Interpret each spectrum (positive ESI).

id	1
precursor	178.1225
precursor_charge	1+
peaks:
(58.066, 20) <C3H8N+ (C8H8O lost)>;(59.073, 2);(91.054, 10) <C7H7+ (C4H9NO lost)>;(119.049, 47) <C8H7O+ (C3H9N lost)>;(120.053, 4);(178.123, 100) <C11H16NO+ (precursor)>
ID: The ion is C11H16NO+. Likely class: Benzene and substituted derivatives. It comes off at 3.7 min.
Chance of each structure for C11H16NO [M]+: (3-formylphenyl)methyl-trimethylazanium, C[N+](C)(C)Cc1cccc(C=O)c1: 0.34; (2-formylphenyl)methyl-trimethylazanium, C[N+](C)(C)Cc1ccccc1C=O: 0.27; trimethyl(phenacyl)azanium, C[N+](C)(C)CC(=O)c1ccccc1: 0.16; (4-formylphenyl)methyl-trimethylazanium, C[N+](C)(C)Cc1ccc(C=O)cc1: 0.04; none of these: 0.19

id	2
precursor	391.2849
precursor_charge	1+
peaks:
(81.070, 17) <C6H9+>;(95.086, 14) <C7H11+>;(147.117, 18) <C11H15+>;(149.023, 36) <C8H5O3+>;(159.117, 39) <C12H15+>;(161.133, 21) <C12H17+>
(337.252, 19) <C24H33O+ (3 H2O lost)>;(355.264, 100) <C24H35O2+ (2 H2O lost)>;(356.267, 29);(373.274, 20) <C24H37O3+ (H2O lost)>
ID: The ion is C24H39O4+. Likely class: Steroids and steroid derivatives. It comes off at 3.9 min.
Chance of each structure for C24H38O4 [M+H]+: CC(CCC(=O)O)C1CCC2C3CC(=O)C4CC(O)CCC4(C)C3CCC12C: 0.11; 3beta-Hydroxy-11-oxo-5beta-cholan-24-oic Acid, CC(CCC(=O)O)C1CCC2C3CCC4CC(O)CCC4(C)C3C(=O)CC12C: 0.06; 3beta,7beta-Dihydroxychol-5-en-24-oic Acid, CC(CCC(=O)O)C1CCC2C3C(O)C=C4CC(O)CCC4(C)C3CCC12C: 0.06; 3alpha,12beta-Dihydroxy-5beta-chol-9(11)-en-24-oic Acid, CC(CCC(=O)O)C1CCC2C3CCC4CC(O)CCC4(C)C3=CC(O)C12C: 0.05; CC(CCC(=O)O)C1CCC2C3C4OC4C4CC(O)CCC4(C)C3CCC12C: 0.03; none of these: 0.69

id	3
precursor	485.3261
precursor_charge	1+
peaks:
(95.086, 80) <C7H11+>;(107.086, 62) <C8H11+>;(109.102, 55) <C8H13+>;(111.081, 75);(121.101, 56) <C9H13+>;(149.132, 63) <C11H17+>
(159.117, 56) <C12H15+>;(173.133, 66) <C13H17+>;(189.164, 100) <C14H21+>;(201.164, 77) <C15H21+>
ID: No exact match. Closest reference: Asiatic Acid, CC1CCC2(C(=O)O)CCC3(C)C(=CCC4C5(C)CC(O)C(O)C(C)(CO)C5CCC43C)C2C1C ([M+H-H2O]+ 471.3469), shifted by +13.9793 (+O -H2). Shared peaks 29, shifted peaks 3. That gives C30H45O5+. Treat the relationship as a lead only. It comes off at 3.9 min.

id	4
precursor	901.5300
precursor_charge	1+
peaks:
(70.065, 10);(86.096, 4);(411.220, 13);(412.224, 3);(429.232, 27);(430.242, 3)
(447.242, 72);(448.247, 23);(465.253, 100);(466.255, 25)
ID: No annotation. It comes off at 3.9 min.

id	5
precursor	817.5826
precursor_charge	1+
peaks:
(81.070, 7) <C6H9+>;(147.117, 8) <C11H15+>;(159.117, 18) <C12H15+>;(161.133, 11) <C12H17+>;(173.133, 7) <C13H17+>;(337.253, 14) <C24H33O+>
(355.264, 100) <C24H35O2+>;(356.267, 23);(373.274, 45) <C24H37O3+>;(374.277, 10)
ID: The ion is C48H81O10+. Likely class: Steroids and steroid derivatives. It comes off at 3.9 min.
Chance of each structure for C24H40O5 [2M+H]+: Muricholic acid, CC(CCC(=O)O)C1CCC2C3C(O)C(O)C4CC(O)CCC4(C)C3CCC12C: 0.30; none of these: 0.70

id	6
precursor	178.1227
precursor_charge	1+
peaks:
(58.066, 20) <C3H8N+ (C8H8O lost)>;(59.073, 2);(91.054, 11) <C7H7+ (C4H9NO lost)>;(119.049, 45) <C8H7O+ (C3H9N lost)>;(120.053, 4);(178.123, 100) <C11H16NO+ (precursor)>
ID: The ion is C11H16NO+. Likely class: Benzene and substituted derivatives. It comes off at 3.9 min.
Chance of each structure for C11H16NO [M]+: (3-formylphenyl)methyl-trimethylazanium, C[N+](C)(C)Cc1cccc(C=O)c1: 0.34; (2-formylphenyl)methyl-trimethylazanium, C[N+](C)(C)Cc1ccccc1C=O: 0.27; trimethyl(phenacyl)azanium, C[N+](C)(C)CC(=O)c1ccccc1: 0.16; (4-formylphenyl)methyl-trimethylazanium, C[N+](C)(C)Cc1ccc(C=O)cc1: 0.04; none of these: 0.19

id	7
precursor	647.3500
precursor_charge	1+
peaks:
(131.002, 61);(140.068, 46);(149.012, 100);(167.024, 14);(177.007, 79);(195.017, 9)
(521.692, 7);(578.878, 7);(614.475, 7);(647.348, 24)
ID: Unknown. It comes off at 3.9 min.

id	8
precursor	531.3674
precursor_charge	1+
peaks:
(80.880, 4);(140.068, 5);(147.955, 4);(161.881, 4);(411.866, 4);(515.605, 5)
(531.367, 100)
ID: Unknown. It comes off at 4.0 min.

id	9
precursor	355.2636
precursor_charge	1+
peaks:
(81.070, 24) <C6H9+>;(90.977, 30);(95.085, 18) <C7H11+>;(135.117, 19) <C10H15+>;(145.101, 23) <C11H13+>;(159.117, 34) <C12H15+ (C12H20O2 lost)>
(315.162, 27);(333.173, 17);(337.251, 20) <C24H33O+ (H2O lost)>;(355.265, 100) <C24H35O2+ (precursor)>
ID: The ion is C24H35O2+. Likely class: Steroids and steroid derivatives. May be an in-source fragment. It comes off at 4.0 min.

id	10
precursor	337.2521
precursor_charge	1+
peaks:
(95.086, 12) <C7H11+>;(109.101, 10) <C8H13+>;(123.081, 9) <C8H11O+>;(145.101, 9) <C11H13+ (C13H20O lost)>;(159.117, 15) <C12H15+ (C12H18O lost)>;(185.133, 10) <C14H17+ (C10H16O lost)>
(223.149, 9) <C17H19+ (C7H14O lost)>;(319.242, 34) <C24H31+ (H2O lost)>;(320.246, 11);(337.253, 100) <C24H33O+ (precursor)>
ID: Tentative composition C24H33O+. It comes off at 4.1 min.

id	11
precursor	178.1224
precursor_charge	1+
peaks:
(58.066, 20) <C3H8N+ (C8H8O lost)>;(59.073, 2);(91.054, 10) <C7H7+ (C4H9NO lost)>;(119.049, 46) <C8H7O+ (C3H9N lost)>;(120.053, 4);(178.123, 100) <C11H16NO+ (precursor)>
ID: The ion is C11H16NO+. Likely class: Benzene and substituted derivatives. It comes off at 4.1 min.
Chance of each structure for C11H16NO [M]+: (3-formylphenyl)methyl-trimethylazanium, C[N+](C)(C)Cc1cccc(C=O)c1: 0.34; (2-formylphenyl)methyl-trimethylazanium, C[N+](C)(C)Cc1ccccc1C=O: 0.27; trimethyl(phenacyl)azanium, C[N+](C)(C)CC(=O)c1ccccc1: 0.16; (4-formylphenyl)methyl-trimethylazanium, C[N+](C)(C)Cc1ccc(C=O)cc1: 0.04; none of these: 0.19

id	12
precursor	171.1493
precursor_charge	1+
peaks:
(72.045, 34) <C3H6NO+ (C6H13N lost)>;(88.953, 31);(89.071, 60) <C3H9N2O+ (C6H10 lost)>;(100.112, 100) <C6H14N+ (C3H5NO lost)>;(113.107, 27) <C6H13N2+ (C3H6O lost)>;(130.061, 76)
(130.966, 15);(142.147, 100);(148.977, 30);(171.149, 73) <C9H19N2O+ (precursor)>
ID: C9H19N2O+; most likely C9H18N2O as [M+H]+. No structure assigned. It comes off at 4.1 min.

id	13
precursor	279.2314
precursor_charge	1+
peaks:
(67.055, 75) <C5H7+>;(81.070, 100) <C6H9+ (C12H22O2 lost)>;(95.086, 98) <C7H11+ (C11H20O2 lost)>;(107.086, 8) <C8H11+ (C10H20O2 lost)>;(109.101, 39) <C8H13+ (C10H18O2 lost)>;(123.117, 25) <C9H15+ (C9H16O2 lost)>
(135.117, 8) <C10H15+ (C8H16O2 lost)>;(137.133, 20) <C10H17+ (C8H14O2 lost)>;(173.133, 11);(279.232, 31) <C18H31O2+ (precursor)>
ID: The ion is C18H31O2+. Likely class: Fatty Acyls. It comes off at 4.2 min.

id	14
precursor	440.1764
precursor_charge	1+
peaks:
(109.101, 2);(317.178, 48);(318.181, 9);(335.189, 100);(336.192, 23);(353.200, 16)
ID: Unknown. It comes off at 4.2 min.

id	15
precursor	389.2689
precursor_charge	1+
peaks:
(81.070, 15) <C6H9+>;(95.086, 17) <C7H11+>;(135.117, 18) <C10H15+>;(159.117, 18) <C12H15+>;(335.237, 27) <C24H31O+ (3 H2O lost)>;(353.248, 49) <C24H33O2+ (2 H2O lost)>
(354.251, 18);(371.259, 51) <C24H35O3+ (H2O lost)>;(372.261, 16);(389.269, 100) <C24H37O4+ (precursor)>
ID: The ion is C24H37O4+. Likely class: Steroids and steroid derivatives. It comes off at 4.2 min.

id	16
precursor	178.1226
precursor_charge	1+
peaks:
(58.066, 20) <C3H8N+ (C8H8O lost)>;(59.073, 2);(91.054, 11) <C7H7+ (C4H9NO lost)>;(119.049, 47) <C8H7O+ (C3H9N lost)>;(120.052, 4);(178.123, 100) <C11H16NO+ (precursor)>
ID: The ion is C11H16NO+. Likely class: Benzene and substituted derivatives. It comes off at 4.3 min.
Chance of each structure for C11H16NO [M]+: (3-formylphenyl)methyl-trimethylazanium, C[N+](C)(C)Cc1cccc(C=O)c1: 0.34; (2-formylphenyl)methyl-trimethylazanium, C[N+](C)(C)Cc1ccccc1C=O: 0.27; trimethyl(phenacyl)azanium, C[N+](C)(C)CC(=O)c1ccccc1: 0.16; (4-formylphenyl)methyl-trimethylazanium, C[N+](C)(C)Cc1ccc(C=O)cc1: 0.04; none of these: 0.19

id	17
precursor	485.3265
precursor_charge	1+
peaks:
(95.086, 70) <C7H11+>;(119.085, 100) <C9H11+>;(121.101, 58) <C9H13+>;(145.101, 52) <C11H13+>;(159.117, 58) <C12H15+>;(173.132, 57) <C13H17+>
(187.148, 100) <C14H19+>;(189.164, 88) <C14H21+>;(201.164, 60) <C15H21+>;(467.314, 51) <C30H43O4+ (H2O lost)>
ID: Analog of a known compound (C=C(C)C1CCC2(C(=O)O)CCC3(C)C(CCC4C5(C)CCC(=O)C(C)(C)C5C(O)CC43C)C12); mass difference +13.9793, +O -H2. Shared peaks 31, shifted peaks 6. Likely C30H44O5, observed as [M+H]+. Most simply CH2 oxidized to a carbonyl, position undetermined. The scaffold is a hypothesis. It comes off at 4.3 min.

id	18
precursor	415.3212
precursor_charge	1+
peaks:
(81.070, 28) <C6H9+>;(85.029, 57) <C4H5O2+>;(95.086, 39) <C7H11+>;(107.086, 28) <C8H11+>;(121.101, 34) <C9H13+>;(149.132, 26) <C11H17+>
(159.117, 29) <C12H15+>;(161.133, 41) <C12H17+>;(396.298, 37);(415.322, 100) <C27H43O3+ (precursor)>
ID: The ion is C27H43O3+. It comes off at 4.4 min.
Chance of each structure: C=CCOC(=O)CCC(C)C1CCC2C3CC=C4CC(O)CCC4(C)C3CCC12C as [M+H]+: 0.08; CC(CCC(=O)OCCCO)C1CCC2C3C(O)CC4CC(O)CCC4(C)C3CCC12C as [M+H-2H2O]+: 0.05; COCCOC(=O)CCC(C)C1CCC2C3CCC4CC(O)CCC4(C)C3CC(O)C12C as [M+H-2H2O]+: 0.04; none of these: 0.83

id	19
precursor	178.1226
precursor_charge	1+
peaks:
(57.034, 2) <C3H5O+ (C8H11N lost)>;(58.066, 19) <C3H8N+ (C8H8O lost)>;(59.073, 2);(91.054, 10) <C7H7+ (C4H9NO lost)>;(119.049, 46) <C8H7O+ (C3H9N lost)>;(120.052, 4)
(149.023, 1);(151.075, 1);(178.123, 100) <C11H16NO+ (precursor)>
ID: The ion is C11H16NO+. Likely class: Benzene and substituted derivatives. It comes off at 4.4 min.
Chance of each structure for C11H16NO [M]+: (3-formylphenyl)methyl-trimethylazanium, C[N+](C)(C)Cc1cccc(C=O)c1: 0.34; (2-formylphenyl)methyl-trimethylazanium, C[N+](C)(C)Cc1ccccc1C=O: 0.27; trimethyl(phenacyl)azanium, C[N+](C)(C)CC(=O)c1ccccc1: 0.16; (4-formylphenyl)methyl-trimethylazanium, C[N+](C)(C)Cc1ccc(C=O)cc1: 0.04; none of these: 0.19

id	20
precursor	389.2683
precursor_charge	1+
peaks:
(95.086, 42) <C7H11+>;(97.065, 28) <C6H9O+>;(133.101, 30) <C10H13+>;(135.117, 27) <C10H15+>;(147.117, 29) <C11H15+>;(335.237, 55) <C24H31O+ (3 H2O lost)>
(353.247, 100) <C24H33O2+ (2 H2O lost)>;(371.258, 45) <C24H35O3+ (H2O lost)>;(372.262, 29);(389.268, 65) <C24H37O4+ (precursor)>
ID: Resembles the [M+H-H2O]+ spectrum of Deoxycholic acid (CC(CCC(=O)O)C1CCC2C3CCC4CC(O)CCC4(C)C3CC(O)C12C, m/z 375.2894); the precursor differs by +O -H2. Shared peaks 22, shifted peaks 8. That gives C24H37O4+. The link is tentative. It comes off at 4.5 min.

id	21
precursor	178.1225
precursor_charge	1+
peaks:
(58.066, 20) <C3H8N+ (C8H8O lost)>;(59.073, 2);(91.054, 10) <C7H7+ (C4H9NO lost)>;(119.049, 46) <C8H7O+ (C3H9N lost)>;(120.052, 5);(178.123, 100) <C11H16NO+ (precursor)>
ID: The ion is C11H16NO+. Likely class: Benzene and substituted derivatives. It comes off at 4.6 min.
Chance of each structure for C11H16NO [M]+: (3-formylphenyl)methyl-trimethylazanium, C[N+](C)(C)Cc1cccc(C=O)c1: 0.34; (2-formylphenyl)methyl-trimethylazanium, C[N+](C)(C)Cc1ccccc1C=O: 0.27; trimethyl(phenacyl)azanium, C[N+](C)(C)CC(=O)c1ccccc1: 0.16; (4-formylphenyl)methyl-trimethylazanium, C[N+](C)(C)Cc1ccc(C=O)cc1: 0.04; none of these: 0.19

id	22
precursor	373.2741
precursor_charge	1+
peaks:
(81.070, 11) <C6H9+>;(90.977, 12);(93.070, 9) <C7H9+>;(98.984, 37);(147.117, 10) <C11H15+>;(159.117, 28) <C12H15+>
(337.253, 48) <C24H33O+ (2 H2O lost)>;(355.263, 100) <C24H35O2+ (H2O lost)>;(356.267, 28);(373.275, 11) <C24H37O3+ (precursor)>
ID: The ion is C24H37O3+. Likely class: Steroids and steroid derivatives. It comes off at 4.6 min.
Chance of each structure: CC(CCC(=O)O)C1CCC2C3C(=O)CC4C=CCCC4(C)C3CCC12C as [M+H]+ (in silico): 0.06; 3beta,6beta-Dihydroxychol-4-en-24-oic Acid, CC(CCC(=O)O)C1CCC2C3CC(O)C4=CC(O)CCC4(C)C3CCC12C as [M+H-H2O]+: 0.04; none of these: 0.90

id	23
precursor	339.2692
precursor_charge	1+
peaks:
(95.085, 10) <C7H11+>;(107.086, 9) <C8H11+>;(109.102, 9) <C8H13+>;(123.116, 8) <C9H15+>;(126.022, 8);(138.050, 10)
(159.117, 10) <C12H15+ (C12H20O lost)>;(225.164, 8) <C17H21+ (C7H14O lost)>;(321.258, 42) <C24H33+ (H2O lost)>;(339.270, 100) <C24H35O+ (precursor)>
ID: Tentative composition C24H35O+. It comes off at 4.7 min.

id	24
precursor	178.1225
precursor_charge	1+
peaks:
(58.066, 20) <C3H8N+ (C8H8O lost)>;(59.073, 2);(91.054, 11) <C7H7+ (C4H9NO lost)>;(119.049, 46) <C8H7O+ (C3H9N lost)>;(120.053, 4);(178.123, 100) <C11H16NO+ (precursor)>
ID: The ion is C11H16NO+. Likely class: Benzene and substituted derivatives. It comes off at 4.8 min.
Chance of each structure for C11H16NO [M]+: (3-formylphenyl)methyl-trimethylazanium, C[N+](C)(C)Cc1cccc(C=O)c1: 0.34; (2-formylphenyl)methyl-trimethylazanium, C[N+](C)(C)Cc1ccccc1C=O: 0.27; trimethyl(phenacyl)azanium, C[N+](C)(C)CC(=O)c1ccccc1: 0.16; (4-formylphenyl)methyl-trimethylazanium, C[N+](C)(C)Cc1ccc(C=O)cc1: 0.04; none of these: 0.19

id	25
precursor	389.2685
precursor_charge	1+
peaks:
(145.101, 24) <C11H13+>;(147.117, 70) <C11H15+>;(213.164, 12) <C16H21+ (C8H16O4 lost)>;(307.241, 15) <C23H31+ (CH6O4 lost)>;(325.252, 100) <C23H33O+ (CH2O2 + H2O lost)>;(326.255, 28)
(335.237, 14) <C24H31O+ (3 H2O lost)>;(353.247, 28) <C24H33O2+ (2 H2O lost)>;(371.258, 56) <C24H35O3+ (H2O lost)>;(372.261, 19)
ID: The ion is C24H37O4+. Likely class: Steroids and steroid derivatives. It comes off at 4.8 min.

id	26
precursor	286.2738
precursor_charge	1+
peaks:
(57.070, 7) <C4H9+>;(69.070, 15) <C5H9+>;(81.070, 8) <C6H9+>;(95.086, 9) <C7H11+ (C10H25NO2 lost)>;(222.899, 8);(238.254, 16) <C16H32N+ (CH4O2 lost)>
(240.910, 17);(268.263, 100) <C17H34NO+ (H2O lost)>;(268.299, 20);(269.266, 25)
ID: C17H36NO2+; most likely C17H35NO2 as [M+H]+. No structure assigned. It comes off at 4.8 min.

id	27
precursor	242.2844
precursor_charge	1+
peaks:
(57.070, 25) <C4H9+ (C12H27N lost)>;(71.086, 20) <C5H11+ (C11H25N lost)>;(81.070, 3);(83.086, 3) <C6H11+ (C10H25N lost)>;(85.101, 8) <C6H13+ (C10H23N lost)>;(95.086, 4)
(197.011, 2);(212.781, 2);(240.004, 2);(242.284, 100) <C16H36N+ (precursor)>
ID: The ion is C16H36N+. Likely class: Organonitrogen compounds. It comes off at 4.9 min.

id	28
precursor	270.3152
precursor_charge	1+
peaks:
(57.070, 40) <C4H9+>;(69.070, 4) <C5H9+>;(71.086, 24) <C5H11+ (C13H29N lost)>;(80.948, 6);(81.070, 3);(85.101, 18) <C6H13+ (C12H27N lost)>
(93.070, 3);(95.085, 11);(109.101, 5);(270.315, 100) <C18H40N+ (precursor)>
ID: The ion is C18H40N+. Likely class: Organonitrogen compounds. It comes off at 4.9 min.

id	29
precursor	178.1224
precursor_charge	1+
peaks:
(58.066, 18) <C3H8N+ (C8H8O lost)>;(59.073, 1);(91.054, 11) <C7H7+ (C4H9NO lost)>;(119.049, 45) <C8H7O+ (C3H9N lost)>;(120.053, 4);(178.123, 100) <C11H16NO+ (precursor)>
ID: The ion is C11H16NO+. Likely class: Benzene and substituted derivatives. It comes off at 5.0 min.
Chance of each structure for C11H16NO [M]+: (3-formylphenyl)methyl-trimethylazanium, C[N+](C)(C)Cc1cccc(C=O)c1: 0.34; (2-formylphenyl)methyl-trimethylazanium, C[N+](C)(C)Cc1ccccc1C=O: 0.27; trimethyl(phenacyl)azanium, C[N+](C)(C)CC(=O)c1ccccc1: 0.16; (4-formylphenyl)methyl-trimethylazanium, C[N+](C)(C)Cc1ccc(C=O)cc1: 0.04; none of these: 0.19

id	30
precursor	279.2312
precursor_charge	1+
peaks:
(57.070, 17) <C4H9+>;(67.055, 78) <C5H7+>;(80.948, 25);(81.070, 100) <C6H9+ (C12H22O2 lost)>;(95.086, 99) <C7H11+ (C11H20O2 lost)>;(109.101, 37) <C8H13+ (C10H18O2 lost)>
(123.117, 22) <C9H15+ (C9H16O2 lost)>;(137.132, 21) <C10H17+ (C8H14O2 lost)>;(149.023, 25);(279.231, 32) <C18H31O2+ (precursor)>
ID: The ion is C18H31O2+. Likely class: Fatty Acyls. It comes off at 5.0 min.

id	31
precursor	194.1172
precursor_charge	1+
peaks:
(58.066, 16) <C3H8N+ (C8H8O2 lost)>;(89.060, 2);(95.049, 16) <C6H7O+ (C5H9NO lost)>;(123.080, 2) <C8H11O+ (C3H5NO lost)>;(135.044, 52) <C8H7O2+ (C3H9N lost)>;(136.048, 5)
(138.066, 3);(149.060, 5) <C9H9O2+ (C2H7N lost)>;(167.070, 18);(194.117, 100) <C11H16NO2+ (precursor)>
ID: The ion is C11H16NO2+. It comes off at 5.0 min.

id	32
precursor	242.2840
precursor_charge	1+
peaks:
(57.070, 28) <C4H9+ (C12H27N lost)>;(69.070, 2) <C5H9+ (C11H27N lost)>;(71.086, 21) <C5H11+ (C11H25N lost)>;(81.070, 4);(83.086, 2) <C6H11+ (C10H25N lost)>;(85.101, 8) <C6H13+ (C10H23N lost)>
(95.085, 4);(109.101, 2);(200.201, 2);(242.284, 100) <C16H36N+ (precursor)>
ID: The ion is C16H36N+. Likely class: Organonitrogen compounds. It comes off at 5.1 min.

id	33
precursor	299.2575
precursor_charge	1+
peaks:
(57.070, 83) <C4H9+>;(67.055, 43) <C5H7+>;(69.070, 55) <C5H9+>;(71.086, 82) <C5H11+>;(81.070, 100) <C6H9+>;(83.086, 74) <C6H11+>
(95.086, 96) <C7H11+>;(97.101, 71) <C7H13+>;(109.101, 49) <C8H13+ (C10H22O3 lost)>;(141.127, 41) <C9H17O+ (C9H18O2 lost)>
ID: The ion is C18H35O3+. Likely class: Fatty Acyls. May be an in-source fragment. It comes off at 5.1 min.

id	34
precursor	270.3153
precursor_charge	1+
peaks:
(57.070, 30) <C4H9+>;(69.070, 1) <C5H9+>;(71.086, 27) <C5H11+ (C13H29N lost)>;(81.070, 3);(85.101, 18) <C6H13+ (C12H27N lost)>;(95.086, 6)
(97.101, 2) <C7H13+ (C11H27N lost)>;(109.101, 2);(135.117, 1);(270.315, 100) <C18H40N+ (precursor)>
ID: The ion is C18H40N+. Likely class: Organonitrogen compounds. It comes off at 5.1 min.

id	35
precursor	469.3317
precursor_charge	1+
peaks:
(95.086, 69) <C7H11+>;(104.107, 83);(109.101, 64) <C8H13+>;(121.101, 53) <C9H13+>;(163.148, 44) <C12H19+>;(187.149, 52) <C14H19+>
(191.180, 96) <C14H23+>;(203.180, 49) <C15H23+>;(219.138, 80) <C14H19O2+>;(233.154, 100) <C15H21O2+>
ID: The ion is C30H45O4+. Likely class: Prenol lipids. It comes off at 5.1 min.

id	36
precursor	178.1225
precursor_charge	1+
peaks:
(58.066, 20) <C3H8N+ (C8H8O lost)>;(59.073, 1);(91.054, 10) <C7H7+ (C4H9NO lost)>;(119.049, 45) <C8H7O+ (C3H9N lost)>;(120.053, 4);(136.087, 1)
(155.975, 1);(178.123, 100) <C11H16NO+ (precursor)>
ID: The ion is C11H16NO+. Likely class: Benzene and substituted derivatives. It comes off at 5.2 min.
Chance of each structure for C11H16NO [M]+: (3-formylphenyl)methyl-trimethylazanium, C[N+](C)(C)Cc1cccc(C=O)c1: 0.34; (2-formylphenyl)methyl-trimethylazanium, C[N+](C)(C)Cc1ccccc1C=O: 0.27; trimethyl(phenacyl)azanium, C[N+](C)(C)CC(=O)c1ccccc1: 0.16; (4-formylphenyl)methyl-trimethylazanium, C[N+](C)(C)Cc1ccc(C=O)cc1: 0.04; none of these: 0.19

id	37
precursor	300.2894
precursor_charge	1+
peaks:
(57.070, 27) <C4H9+>;(69.070, 23) <C5H9+>;(71.086, 20) <C5H11+>;(81.070, 20) <C6H9+>;(89.060, 19);(95.086, 30) <C7H11+>
(109.101, 18) <C8H13+ (C10H25NO2 lost)>;(282.279, 100) <C18H36NO+ (H2O lost)>;(283.283, 28);(300.289, 61) <C18H38NO2+ (precursor)>
ID: C18H38NO2+; most likely C18H37NO2 as [M+H]+. No structure assigned. It comes off at 5.2 min.
Chance of each structure for C18H37NO2 [M+H]+: 3-dehydro-sphinganine, CCCCCCCCCCCCCCCC(=O)C(N)CO: 0.19; none of these: 0.81

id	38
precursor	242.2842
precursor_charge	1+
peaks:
(57.070, 33) <C4H9+ (C12H27N lost)>;(58.074, 2);(71.086, 27) <C5H11+ (C11H25N lost)>;(81.070, 2);(83.086, 2) <C6H11+ (C10H25N lost)>;(85.101, 15) <C6H13+ (C10H23N lost)>
(95.085, 3);(109.101, 3);(177.979, 1);(242.284, 100) <C16H36N+ (precursor)>
ID: The ion is C16H36N+. Likely class: Organonitrogen compounds. It comes off at 5.2 min.

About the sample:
Source: Mus musculus
Acquired on: Q Exactive
Preparation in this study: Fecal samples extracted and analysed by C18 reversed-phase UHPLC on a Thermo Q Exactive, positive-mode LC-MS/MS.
Run details: treatment: sleep disruption; latitude and longitude as deposited: 42.06 N, 87.67 W; strain: C57BL/6N; time: day 4 of sleep disruption; method: C18 RP UHPLC, Q Exactive, positive mode; medium: high-fat diet; material: feces
Data set: ONR MouseStudy
